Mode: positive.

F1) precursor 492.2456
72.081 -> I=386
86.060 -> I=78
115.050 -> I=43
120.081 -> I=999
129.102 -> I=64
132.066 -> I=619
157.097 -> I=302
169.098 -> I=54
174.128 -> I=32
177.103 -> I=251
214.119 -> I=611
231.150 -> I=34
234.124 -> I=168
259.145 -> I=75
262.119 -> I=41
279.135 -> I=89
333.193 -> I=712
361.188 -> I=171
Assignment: Likely formula C23H33N5O7 ([M+H]+, ion C23H34N5O7+). Class: Polypeptides. Observed at 185 s.
Assigned peaks: 72.081 C4H10N+ | 86.060 C4H8NO+ | 115.050 C4H7N2O2+ | 120.081 C8H10N+ | 129.102 C6H13N2O+ | 132.066 C5H10NO3+ | 157.097 C7H13N2O2+ | 169.098 C8H13N2O2+ | 177.103 C10H13N2O+ | 214.119 C9H16N3O3+ | 234.124 C12H16N3O2+ | 259.145 C15H19N2O2+ | 262.119 C13H16N3O3+ | 279.135 C14H19N2O4+ | 333.193 C17H25N4O3+ | 361.188 C18H25N4O4+
Ranked candidates for C23H33N5O7 [M+H]+: CC(C)C(N)C(=O)NCC(=O)NCC(=O)NC(Cc1ccccc1)C(=O)N1CC(O)CC1C(=O)O (in silico): 16% | none of these: 84%

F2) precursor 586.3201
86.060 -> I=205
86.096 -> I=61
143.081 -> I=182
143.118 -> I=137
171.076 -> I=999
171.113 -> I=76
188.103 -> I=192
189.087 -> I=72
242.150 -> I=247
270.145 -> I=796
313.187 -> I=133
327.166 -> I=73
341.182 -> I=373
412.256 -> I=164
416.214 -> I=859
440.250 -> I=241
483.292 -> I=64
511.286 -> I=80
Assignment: Likely formula C25H43N7O9 ([M+H]+, ion C25H44N7O9+). Observed at 181 s.
Assigned peaks: 86.060 C4H8NO+ | 86.096 C5H12N+ | 143.081 C6H11N2O2+ | 143.118 C7H15N2O+ | 171.076 C7H11N2O3+ | 171.113 C8H15N2O2+ | 188.103 C7H14N3O3+ | 189.087 C7H13N2O4+ | 242.150 C11H20N3O3+ | 270.145 C12H20N3O4+ | 313.187 C14H25N4O4+ | 416.214 C17H30N5O7+ | 440.250 C20H34N5O6+ | 483.292 C22H39N6O6+ | 511.286 C23H39N6O7+

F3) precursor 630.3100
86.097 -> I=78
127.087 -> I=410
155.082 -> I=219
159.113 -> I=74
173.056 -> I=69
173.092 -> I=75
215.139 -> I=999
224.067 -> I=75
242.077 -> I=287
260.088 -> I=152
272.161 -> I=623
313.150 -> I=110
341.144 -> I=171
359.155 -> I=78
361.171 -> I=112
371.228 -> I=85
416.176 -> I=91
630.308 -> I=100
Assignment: Likely formula C26H43N7O11 ([M+H]+, ion C26H44N7O11+). Class: Polypeptides. Observed at 182 s.
Assigned peaks: 86.097 C5H12N+ | 127.087 C6H11N2O+ | 155.082 C7H11N2O2+ | 159.113 C7H15N2O2+ | 173.056 C6H9N2O4+ | 173.092 C7H13N2O3+ | 215.139 C10H19N2O3+ | 224.067 C9H10N3O4+ | 242.077 C9H12N3O5+ | 260.088 C9H14N3O6+ | 272.161 C12H22N3O4+ | 341.144 C13H25O10+ | 359.155 C13H27O11+ | 630.308 C26H44N7O11+ precursor

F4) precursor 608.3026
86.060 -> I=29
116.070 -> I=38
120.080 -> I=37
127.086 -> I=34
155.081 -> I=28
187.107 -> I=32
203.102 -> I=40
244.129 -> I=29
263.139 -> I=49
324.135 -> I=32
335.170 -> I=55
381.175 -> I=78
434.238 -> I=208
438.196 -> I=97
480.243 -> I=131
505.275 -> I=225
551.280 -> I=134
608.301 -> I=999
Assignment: Likely formula C25H43N7O9 ([M+Na]+, ion C25H43N7NaO9+). Another ion of the same compound would help confirm this. Observed at 186 s.
Assigned peaks: 86.060 C4H8NO+ | 116.070 C5H10NO2+ | 120.080 C8H10N+ | 127.086 C6H11N2O+ | 155.081 C7H11N2O2+ | 187.107 C8H15N2O3+ | 244.129 C10H18N3O4+ | 263.139 C14H19N2O3+ | 381.175 C15H26N4NaO6+ | 505.275 C22H38N6NaO6+ | 551.280 C23H40N6NaO8+ | 608.301 C25H43N7NaO9+ precursor

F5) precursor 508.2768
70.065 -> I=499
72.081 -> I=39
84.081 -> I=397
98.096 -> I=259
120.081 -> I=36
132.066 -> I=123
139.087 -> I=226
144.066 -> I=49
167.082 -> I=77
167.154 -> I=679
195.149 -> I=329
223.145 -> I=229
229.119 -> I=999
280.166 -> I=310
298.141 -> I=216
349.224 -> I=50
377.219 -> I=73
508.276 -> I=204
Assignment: Likely formula C24H37N5O7 ([M+H]+, ion C24H38N5O7+). Class: Carboxylic acids and derivatives. Observed at 184 s.
Assigned peaks: 70.065 C4H8N+ | 84.081 C5H10N+ | 98.096 C6H12N+ | 132.066 C5H10NO3+ | 139.087 C7H11N2O+ | 144.066 C6H10NO3+ | 167.082 C8H11N2O2+ | 167.154 C10H19N2+ | 195.149 C11H19N2O+ | 223.145 C12H19N2O2+ | 229.119 C10H17N2O4+ | 280.166 C14H22N3O3+ | 298.141 C13H20N3O5+ | 349.224 C18H29N4O3+ | 377.219 C19H29N4O4+ | 508.276 C24H38N5O7+ precursor

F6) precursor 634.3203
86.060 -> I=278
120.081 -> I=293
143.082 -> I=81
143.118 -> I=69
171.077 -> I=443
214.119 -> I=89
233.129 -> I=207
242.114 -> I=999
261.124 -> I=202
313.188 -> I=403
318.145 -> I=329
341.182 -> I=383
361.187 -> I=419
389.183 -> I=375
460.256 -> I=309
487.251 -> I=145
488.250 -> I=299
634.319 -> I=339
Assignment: Likely formula C29H43N7O9 ([M+H]+, ion C29H44N7O9+). Observed at 183 s.
Assigned peaks: 86.060 C4H8NO+ | 120.081 C8H10N+ | 143.082 C6H11N2O2+ | 143.118 C7H15N2O+ | 171.077 C7H11N2O3+ | 214.119 C9H16N3O3+ | 233.129 C13H17N2O2+ | 242.114 C10H16N3O4+ | 261.124 C14H17N2O3+ | 313.188 C14H25N4O4+ | 341.182 C15H25N4O5+ | 389.183 C19H25N4O5+ | 487.251 C20H35N6O8+ | 488.250 C24H34N5O6+ | 634.319 C29H44N7O9+ precursor
Ranked candidates for C29H43N7O9 [M+H]+: CC(NC(=O)CNC(=O)C(NC(=O)C(C)NC(=O)CNC(=O)C1CC(O)CN1C(=O)C(N)Cc1ccccc1)C(C)C)C(=O)O (in silico): 13% | none of these: 87%

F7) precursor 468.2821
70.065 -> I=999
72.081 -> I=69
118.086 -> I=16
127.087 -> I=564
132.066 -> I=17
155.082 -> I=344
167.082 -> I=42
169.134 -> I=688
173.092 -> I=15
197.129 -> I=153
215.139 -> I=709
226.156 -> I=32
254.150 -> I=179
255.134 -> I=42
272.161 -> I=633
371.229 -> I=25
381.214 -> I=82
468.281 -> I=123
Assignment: Likely formula C22H37N5O6 ([M+H]+, ion C22H38N5O6+). Class: Polypeptides. Observed at 181 s.
Assigned peaks: 70.065 C4H8N+ | 72.081 C4H10N+ | 127.087 C6H11N2O+ | 155.082 C7H11N2O2+ | 167.082 C8H11N2O2+ | 169.134 C9H17N2O+ | 197.129 C10H17N2O2+ | 215.139 C10H19N2O3+ | 254.150 C12H20N3O3+ | 255.134 C12H19N2O4+ | 272.161 C12H22N3O4+ | 381.214 C18H29N4O5+ | 468.281 C22H38N5O6+ precursor
Ranked candidates for C22H37N5O6 [M+H]+: CC(C)C(NC(=O)C1CCCN1C(=O)CNC(=O)C(NC(=O)C1CCCN1)C(C)C)C(=O)O (in silico): 22% | none of these: 78%

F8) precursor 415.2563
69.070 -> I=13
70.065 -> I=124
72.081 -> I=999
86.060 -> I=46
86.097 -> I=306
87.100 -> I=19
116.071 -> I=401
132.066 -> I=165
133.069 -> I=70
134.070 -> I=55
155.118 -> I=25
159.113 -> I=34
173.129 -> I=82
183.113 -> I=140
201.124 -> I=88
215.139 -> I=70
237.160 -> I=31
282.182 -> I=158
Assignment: Likely formula C19H34N4O6 ([M+H]+, ion C19H35N4O6+). Class: Polypeptides. Observed at 178 s.
Assigned peaks: 70.065 C4H8N+ | 72.081 C4H10N+ | 86.060 C4H8NO+ | 86.097 C5H12N+ | 116.071 C5H10NO2+ | 132.066 C5H10NO3+ | 173.129 C8H17N2O2+ | 183.113 C9H15N2O2+ | 201.124 C9H17N2O3+ | 215.139 C10H19N2O3+ | 282.182 C14H24N3O3+
Ranked candidates for C19H34N4O6 [M+H]+: CCC(C)C(N)C(=O)NC(CO)C(=O)NC(C(=O)N1CCCC1C(=O)O)C(C)C (in silico): 16% | none of these: 84%

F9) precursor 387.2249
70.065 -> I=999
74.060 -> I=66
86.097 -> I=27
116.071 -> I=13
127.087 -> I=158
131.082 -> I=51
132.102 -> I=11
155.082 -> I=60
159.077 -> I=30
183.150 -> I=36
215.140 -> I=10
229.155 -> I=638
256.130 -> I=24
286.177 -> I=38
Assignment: Likely formula C17H30N4O6 ([M+H]+, ion C17H31N4O6+). Class: Polypeptides. Observed at 180 s.
Assigned peaks: 70.065 C4H8N+ | 74.060 C3H8NO+ | 127.087 C6H11N2O+ | 131.082 C5H11N2O2+ | 155.082 C7H11N2O2+ | 229.155 C11H21N2O3+
Ranked candidates for C17H30N4O6 [M+H]+: CCC(C)C(NC(=O)C1CCCN1C(=O)CNC(=O)C(N)C(C)O)C(=O)O (in silico): 8% | CC(C)CC(NC(=O)C1CCCN1C(=O)CNC(=O)C(N)C(C)O)C(=O)O (in silico): 5% | none of these: 87%

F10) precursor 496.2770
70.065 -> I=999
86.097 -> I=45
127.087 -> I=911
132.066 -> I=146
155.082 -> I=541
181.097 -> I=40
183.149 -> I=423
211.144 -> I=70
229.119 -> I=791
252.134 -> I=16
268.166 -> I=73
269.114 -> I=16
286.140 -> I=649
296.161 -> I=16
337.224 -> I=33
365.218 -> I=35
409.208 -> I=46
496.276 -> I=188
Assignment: Likely formula C23H37N5O7 ([M+H]+, ion C23H38N5O7+). Class: Polypeptides. Observed at 179 s.
Assigned peaks: 70.065 C4H8N+ | 86.097 C5H12N+ | 127.087 C6H11N2O+ | 132.066 C5H10NO3+ | 155.082 C7H11N2O2+ | 181.097 C9H13N2O2+ | 183.149 C10H19N2O+ | 211.144 C11H19N2O2+ | 229.119 C10H17N2O4+ | 268.166 C13H22N3O3+ | 286.140 C12H20N3O5+ | 409.208 C19H29N4O6+ | 496.276 C23H38N5O7+ precursor
Ranked candidates for C23H37N5O7 [M+H]+: CC(C)CC(NC(=O)C1CCCN1)C(=O)NCC(=O)N1CCCC1C(=O)N1CC(O)CC1C(=O)O (in silico): 8% | CCC(C)C(NC(=O)C1CCCN1)C(=O)NCC(=O)N1CCCC1C(=O)N1CC(O)CC1C(=O)O (in silico): 3% | none of these: 89%

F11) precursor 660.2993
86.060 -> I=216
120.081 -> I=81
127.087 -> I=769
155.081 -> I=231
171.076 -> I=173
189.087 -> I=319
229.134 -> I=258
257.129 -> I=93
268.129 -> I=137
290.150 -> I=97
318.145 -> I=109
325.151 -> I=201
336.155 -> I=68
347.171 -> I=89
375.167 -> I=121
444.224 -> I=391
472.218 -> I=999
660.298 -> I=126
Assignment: Likely formula C30H41N7O10 ([M+H]+, ion C30H42N7O10+). Observed at 176 s.
Assigned peaks: 86.060 C4H8NO+ | 120.081 C8H10N+ | 127.087 C6H11N2O+ | 155.081 C7H11N2O2+ | 171.076 C7H11N2O3+ | 189.087 C7H13N2O4+ | 229.134 C14H17N2O+ | 257.129 C15H17N2O2+ | 268.129 C12H18N3O4+ | 290.150 C15H20N3O3+ | 336.155 C16H22N3O5+ | 375.167 C18H23N4O5+ | 660.298 C30H42N7O10+ precursor

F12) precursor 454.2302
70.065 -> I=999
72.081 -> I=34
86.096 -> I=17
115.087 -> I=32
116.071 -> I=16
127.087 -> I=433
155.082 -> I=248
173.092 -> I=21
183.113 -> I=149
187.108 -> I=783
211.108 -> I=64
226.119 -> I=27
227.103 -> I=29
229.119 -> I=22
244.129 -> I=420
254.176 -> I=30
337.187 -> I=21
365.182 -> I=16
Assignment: The ion is C20H32N5O7+. Class: Polypeptides. Observed at 174 s.
Assigned peaks: 70.065 C4H8N+ | 127.087 C6H11N2O+ | 155.082 C7H11N2O2+ | 183.113 C9H15N2O2+ | 187.108 C8H15N2O3+ | 211.108 C10H15N2O3+ | 244.129 C10H18N3O4+

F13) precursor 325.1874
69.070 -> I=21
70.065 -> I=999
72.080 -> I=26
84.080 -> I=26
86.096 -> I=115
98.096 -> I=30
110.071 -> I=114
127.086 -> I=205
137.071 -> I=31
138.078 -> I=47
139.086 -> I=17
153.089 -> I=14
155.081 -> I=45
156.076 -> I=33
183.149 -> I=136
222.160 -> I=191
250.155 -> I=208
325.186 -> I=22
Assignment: The ion is C15H25N4O4+. Observed at 176 s.
Assigned peaks: 70.065 C4H8N+ | 86.096 C5H12N+ | 110.071 C5H8N3+ | 127.086 C6H11N2O+ | 155.081 C7H11N2O2+ | 183.149 C10H19N2O+ | 222.160 C12H20N3O+ | 250.155 C13H20N3O2+ | 325.186 C15H25N4O4+ precursor

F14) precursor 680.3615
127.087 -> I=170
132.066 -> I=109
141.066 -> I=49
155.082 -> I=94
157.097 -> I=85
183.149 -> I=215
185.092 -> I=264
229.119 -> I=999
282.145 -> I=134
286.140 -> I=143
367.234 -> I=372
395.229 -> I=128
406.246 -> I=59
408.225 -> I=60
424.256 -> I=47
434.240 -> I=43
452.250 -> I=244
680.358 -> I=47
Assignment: Likely formula C31H49N7O10 ([M+H]+, ion C31H50N7O10+). Class: Polypeptides. Observed at 182 s.
Assigned peaks: 127.087 C6H11N2O+ | 132.066 C5H10NO3+ | 141.066 C6H9N2O2+ | 155.082 C7H11N2O2+ | 157.097 C7H13N2O2+ | 183.149 C10H19N2O+ | 185.092 C8H13N2O3+ | 229.119 C10H17N2O4+ | 406.246 C20H32N5O4+ | 408.225 C19H30N5O5+ | 680.358 C31H50N7O10+ precursor

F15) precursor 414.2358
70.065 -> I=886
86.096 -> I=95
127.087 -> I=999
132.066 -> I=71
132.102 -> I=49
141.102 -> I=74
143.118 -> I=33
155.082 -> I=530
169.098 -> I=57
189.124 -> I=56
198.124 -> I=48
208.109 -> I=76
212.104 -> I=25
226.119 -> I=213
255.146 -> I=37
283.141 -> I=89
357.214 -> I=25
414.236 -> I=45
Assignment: Likely formula C18H31N5O6 ([M+H]+, ion C18H32N5O6+). Observed at 183 s.
Assigned peaks: 70.065 C4H8N+ | 86.096 C5H12N+ | 127.087 C6H11N2O+ | 132.066 C5H10NO3+ | 132.102 C6H14NO2+ | 141.102 C7H13N2O+ | 155.082 C7H11N2O2+ | 169.098 C8H13N2O2+ | 189.124 C8H17N2O3+ | 198.124 C9H16N3O2+ | 208.109 C10H14N3O2+ | 226.119 C10H16N3O3+ | 283.141 C12H19N4O4+ | 414.236 C18H32N5O6+ precursor

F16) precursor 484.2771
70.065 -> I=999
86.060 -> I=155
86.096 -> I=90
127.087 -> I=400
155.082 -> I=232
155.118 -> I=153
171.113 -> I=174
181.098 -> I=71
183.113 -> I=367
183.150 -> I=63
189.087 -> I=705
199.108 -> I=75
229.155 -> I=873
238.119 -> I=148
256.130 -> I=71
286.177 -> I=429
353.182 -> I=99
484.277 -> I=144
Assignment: The ion is C22H38N5O7+. May be an in-source fragment. Observed at 180 s.
Assigned peaks: 70.065 C4H8N+ | 86.060 C4H8NO+ | 86.096 C5H12N+ | 127.087 C6H11N2O+ | 155.082 C7H11N2O2+ | 155.118 C8H15N2O+ | 171.113 C8H15N2O2+ | 181.098 C9H13N2O2+ | 183.113 C9H15N2O2+ | 183.150 C10H19N2O+ | 189.087 C7H13N2O4+ | 199.108 C9H15N2O3+ | 229.155 C11H21N2O3+ | 238.119 C11H16N3O3+ | 256.130 C11H18N3O4+ | 286.177 C13H24N3O4+ | 353.182 C16H25N4O5+ | 484.277 C22H38N5O7+ precursor

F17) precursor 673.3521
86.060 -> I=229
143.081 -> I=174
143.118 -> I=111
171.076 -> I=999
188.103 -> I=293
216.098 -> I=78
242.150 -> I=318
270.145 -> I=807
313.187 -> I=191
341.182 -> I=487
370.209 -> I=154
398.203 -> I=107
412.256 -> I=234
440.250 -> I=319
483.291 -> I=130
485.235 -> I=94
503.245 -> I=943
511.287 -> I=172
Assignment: Likely formula C28H48N8O11 ([M+H]+, ion C28H49N8O11+). Observed at 182 s.
Assigned peaks: 86.060 C4H8NO+ | 143.081 C6H11N2O2+ | 143.118 C7H15N2O+ | 171.076 C7H11N2O3+ | 188.103 C7H14N3O3+ | 216.098 C8H14N3O4+ | 242.150 C11H20N3O3+ | 270.145 C12H20N3O4+ | 313.187 C14H25N4O4+ | 370.209 C16H28N5O5+ | 412.256 C19H34N5O5+ | 485.235 C20H33N6O8+ | 503.245 C20H35N6O9+

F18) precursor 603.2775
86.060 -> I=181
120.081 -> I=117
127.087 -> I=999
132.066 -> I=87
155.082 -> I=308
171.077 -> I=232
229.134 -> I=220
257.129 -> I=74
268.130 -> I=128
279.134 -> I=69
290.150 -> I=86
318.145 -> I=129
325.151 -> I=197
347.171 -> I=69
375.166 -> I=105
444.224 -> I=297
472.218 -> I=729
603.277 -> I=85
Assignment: Likely formula C28H38N6O9 ([M+H]+, ion C28H39N6O9+). Observed at 176 s.
Assigned peaks: 86.060 C4H8NO+ | 120.081 C8H10N+ | 127.087 C6H11N2O+ | 132.066 C5H10NO3+ | 155.082 C7H11N2O2+ | 171.077 C7H11N2O3+ | 229.134 C14H17N2O+ | 257.129 C15H17N2O2+ | 268.130 C12H18N3O4+ | 279.134 C14H19N2O4+ | 290.150 C15H20N3O3+ | 318.145 C16H20N3O4+ | 472.218 C23H30N5O6+ | 603.277 C28H39N6O9+ precursor
Ranked candidates for C28H38N6O9 [M+H]+: NCC(=O)N1CCCC1C(=O)N1CC(O)CC1C(=O)NCC(=O)NC(Cc1ccccc1)C(=O)N1CC(O)CC1C(=O)O (in silico): 17% | NCC(=O)N1CCCC1C(=O)NC(Cc1ccc(O)cc1)C(=O)NCC(=O)N1CCCC1C(=O)N1CC(O)CC1C(=O)O: 3% | none of these: 80%

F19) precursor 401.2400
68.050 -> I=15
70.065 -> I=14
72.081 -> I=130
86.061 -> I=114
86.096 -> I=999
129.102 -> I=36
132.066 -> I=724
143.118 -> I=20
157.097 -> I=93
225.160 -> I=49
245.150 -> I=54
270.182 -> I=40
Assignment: Likely formula C18H32N4O6 ([M+H]+, ion C18H33N4O6+). Observed at 176 s.
Assigned peaks: 72.081 C4H10N+ | 86.061 C4H8NO+ | 86.096 C5H12N+ | 132.066 C5H10NO3+ | 157.097 C7H13N2O2+ | 225.160 C12H21N2O2+ | 245.150 C11H21N2O4+ | 270.182 C13H24N3O3+

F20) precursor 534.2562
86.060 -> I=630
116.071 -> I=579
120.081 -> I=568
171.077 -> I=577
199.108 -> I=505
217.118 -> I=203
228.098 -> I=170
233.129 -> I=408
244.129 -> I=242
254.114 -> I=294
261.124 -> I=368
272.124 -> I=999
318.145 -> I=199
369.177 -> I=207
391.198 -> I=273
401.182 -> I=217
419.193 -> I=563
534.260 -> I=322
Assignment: Likely formula C25H35N5O8 ([M+H]+, ion C25H36N5O8+). Class: Carboxylic acids and derivatives. Observed at 175 s.
Assigned peaks: 86.060 C4H8NO+ | 116.071 C5H10NO2+ | 120.081 C8H10N+ | 171.077 C7H11N2O3+ | 199.108 C9H15N2O3+ | 217.118 C9H17N2O4+ | 228.098 C9H14N3O4+ | 233.129 C13H17N2O2+ | 244.129 C10H18N3O4+ | 254.114 C11H16N3O4+ | 261.124 C14H17N2O3+ | 272.124 C11H18N3O5+ | 318.145 C16H20N3O4+ | 369.177 C16H25N4O6+ | 391.198 C19H27N4O5+ | 401.182 C20H25N4O5+ | 419.193 C20H27N4O6+ | 534.260 C25H36N5O8+ precursor

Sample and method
Sample origin: Burkholderia
Acquired on: Orbitrap ID-X
Method: Orbitrap ID-X LC-MS/MS
Medium: 2S4G
Extract: butanol
Title: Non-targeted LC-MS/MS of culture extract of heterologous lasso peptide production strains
